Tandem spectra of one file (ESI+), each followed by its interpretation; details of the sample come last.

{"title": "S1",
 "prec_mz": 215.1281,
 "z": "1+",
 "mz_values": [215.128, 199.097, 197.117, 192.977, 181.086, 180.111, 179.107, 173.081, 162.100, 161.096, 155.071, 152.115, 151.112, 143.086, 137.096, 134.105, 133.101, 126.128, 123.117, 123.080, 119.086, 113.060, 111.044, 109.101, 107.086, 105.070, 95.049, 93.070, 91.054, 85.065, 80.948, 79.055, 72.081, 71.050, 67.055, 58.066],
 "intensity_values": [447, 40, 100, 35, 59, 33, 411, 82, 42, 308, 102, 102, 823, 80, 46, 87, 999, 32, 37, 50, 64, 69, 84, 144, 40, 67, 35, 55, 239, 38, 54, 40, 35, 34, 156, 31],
 "annotation": ["precursor", "C10H15O4+ (CH4 lost)", "C11H17O3+ (H2O lost)", "", "C10H13O3+ (CH6O lost)", "", "C11H15O2+ (2 H2O lost)", "C8H13O4+ (C3H6 lost)", "", "C11H13O+ (3 H2O lost)", "C8H11O3+ (C3H8O lost)", "", "C10H15O+ (CH2O2 + H2O lost)", "C11H11+ (H8O4 lost)", "C9H13O+ (C2H6O3 lost)", "", "C10H13+ (CH6O4 lost)", "", "", "C8H11O+ (C3H8O3 lost)", "C9H11+ (C2H8O4 lost)", "C6H9O2+", "C6H7O2+", "C8H13+", "C8H11+", "C8H9+", "", "C7H9+", "C7H7+", "", "", "", "", "", "C5H7+", ""]}
ID: C11H19O4+; most likely C11H18O4 as [M+H]+. No structure assigned. tR 2.6 min.

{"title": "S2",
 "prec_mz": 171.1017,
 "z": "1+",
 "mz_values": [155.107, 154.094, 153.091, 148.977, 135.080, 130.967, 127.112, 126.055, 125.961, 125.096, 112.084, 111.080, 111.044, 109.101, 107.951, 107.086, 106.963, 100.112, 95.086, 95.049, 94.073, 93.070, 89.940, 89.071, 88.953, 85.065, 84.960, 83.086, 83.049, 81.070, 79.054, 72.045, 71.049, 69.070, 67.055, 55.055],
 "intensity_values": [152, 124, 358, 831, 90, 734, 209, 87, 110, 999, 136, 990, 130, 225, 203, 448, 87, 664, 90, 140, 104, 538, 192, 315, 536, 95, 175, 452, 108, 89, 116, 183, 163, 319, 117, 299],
 "annotation": ["", "", "C9H13O2+ (H2O lost)", "", "C9H11O+ (2 H2O lost)", "", "C8H15O+ (CO2 lost)", "", "", "C8H13O+ (CH2O2 lost)", "", "C7H11O+ (C2H4O2 lost)", "C6H7O2+ (C3H8O lost)", "C8H13+ (CH2O3 lost)", "", "C8H11+ (CH2O2 + H2O lost)", "", "", "C7H11+ (C2H4O3 lost)", "C6H7O+ (C3H8O2 lost)", "", "C7H9+ (C2H6O3 lost)", "", "", "", "C5H9O+ (C4H6O2 lost)", "", "C6H11+ (C3H4O3 lost)", "C5H7O+ (C4H8O2 lost)", "C6H9+ (C3H6O3 lost)", "C6H7+ (C3H8O3 lost)", "", "C4H7O+", "C5H9+", "C5H7+", "C4H7+"]}
ID: C9H15O3+; most likely C9H14O3 as [M+H]+. No structure assigned. tR 2.6 min.

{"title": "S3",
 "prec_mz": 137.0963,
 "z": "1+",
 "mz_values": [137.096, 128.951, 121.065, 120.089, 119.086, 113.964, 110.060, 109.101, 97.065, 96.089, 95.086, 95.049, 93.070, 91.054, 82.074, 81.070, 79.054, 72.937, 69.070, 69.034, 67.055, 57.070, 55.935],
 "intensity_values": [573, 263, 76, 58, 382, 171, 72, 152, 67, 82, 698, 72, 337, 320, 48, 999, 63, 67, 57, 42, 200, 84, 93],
 "annotation": ["precursor", "", "C8H9O+ (CH4 lost)", "", "C9H11+ (H2O lost)", "", "", "C8H13+ (CO lost)", "C6H9O+ (C3H4 lost)", "", "C7H11+ (C2H2O lost)", "C6H7O+ (C3H6 lost)", "C7H9+ (C2H4O lost)", "C7H7+ (C2H6O lost)", "", "C6H9+ (C3H4O lost)", "C6H7+ (C3H6O lost)", "", "C5H9+ (C4H4O lost)", "C4H5O+ (C5H8 lost)", "C5H7+ (C4H6O lost)", "C4H9+ (C5H4O lost)", ""]}
ID: Composition C9H13O+; not identified further. tR 2.6 min.

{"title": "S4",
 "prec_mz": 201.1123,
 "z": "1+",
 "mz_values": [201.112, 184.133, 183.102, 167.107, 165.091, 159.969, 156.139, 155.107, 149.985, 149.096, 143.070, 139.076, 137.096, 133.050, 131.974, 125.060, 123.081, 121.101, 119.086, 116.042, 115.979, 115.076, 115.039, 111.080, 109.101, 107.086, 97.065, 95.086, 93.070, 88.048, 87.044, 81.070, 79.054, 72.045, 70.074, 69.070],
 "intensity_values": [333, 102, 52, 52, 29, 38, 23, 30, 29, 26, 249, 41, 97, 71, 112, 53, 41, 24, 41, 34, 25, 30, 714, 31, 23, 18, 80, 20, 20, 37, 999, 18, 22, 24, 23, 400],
 "annotation": ["precursor", "", "C10H15O3+ (H2O lost)", "", "", "", "", "", "", "", "C7H11O3+ (C3H6O lost)", "C8H11O2+ (C2H6O2 lost)", "C9H13O+ (CH2O2 + H2O lost)", "C5H9O4+ (C5H8 lost)", "", "C7H9O2+ (C3H8O2 lost)", "C8H11O+ (C2H6O3 lost)", "", "C9H11+ (CH6O4 lost)", "", "", "", "C5H7O3+ (C5H10O lost)", "", "", "", "C6H9O+", "", "", "", "C4H7O2+", "", "", "", "", "C5H9+"]}
ID: Composition C10H17O4+; not identified further. tR 2.6 min.

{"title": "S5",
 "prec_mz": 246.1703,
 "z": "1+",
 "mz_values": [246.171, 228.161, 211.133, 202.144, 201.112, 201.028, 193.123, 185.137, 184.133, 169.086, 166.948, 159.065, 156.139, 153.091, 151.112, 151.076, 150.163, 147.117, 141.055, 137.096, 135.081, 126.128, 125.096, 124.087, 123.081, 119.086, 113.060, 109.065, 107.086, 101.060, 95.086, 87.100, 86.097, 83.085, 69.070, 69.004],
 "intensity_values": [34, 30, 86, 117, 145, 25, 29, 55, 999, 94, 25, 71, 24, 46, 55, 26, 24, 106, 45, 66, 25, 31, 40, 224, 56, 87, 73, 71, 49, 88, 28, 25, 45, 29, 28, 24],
 "annotation": ["precursor", "", "C12H19O3+ (H2O + NH3 lost)", "C10H20NO3+ (C2H4O lost)", "C10H17O4+ (C2H7N lost)", "", "", "", "C10H18NO2+ (C2H6O2 lost)", "C9H13O3+ (C3H11NO lost)", "", "C7H11O4+ (C5H13N lost)", "", "C9H13O2+ (C3H11NO2 lost)", "C10H15O+ (C2H9NO3 lost)", "", "", "C11H15+ (CH9NO4 lost)", "", "C9H13O+", "", "", "C8H13O+", "", "C8H11O+", "C9H11+", "C6H9O2+", "C7H9O+", "C8H11+", "C5H9O2+", "", "", "", "", "", ""]}
ID: Composition C12H24NO4+; not identified further. tR 2.6 min.

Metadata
Source: Mus musculus
Mass spectrometer: Q Exactive
Material: serum
Method: C18 positive mode DDA Q Exactive
Dataset: Maternal Infant Mouse Antibiotics
Tags: antibiotics, milk
Repository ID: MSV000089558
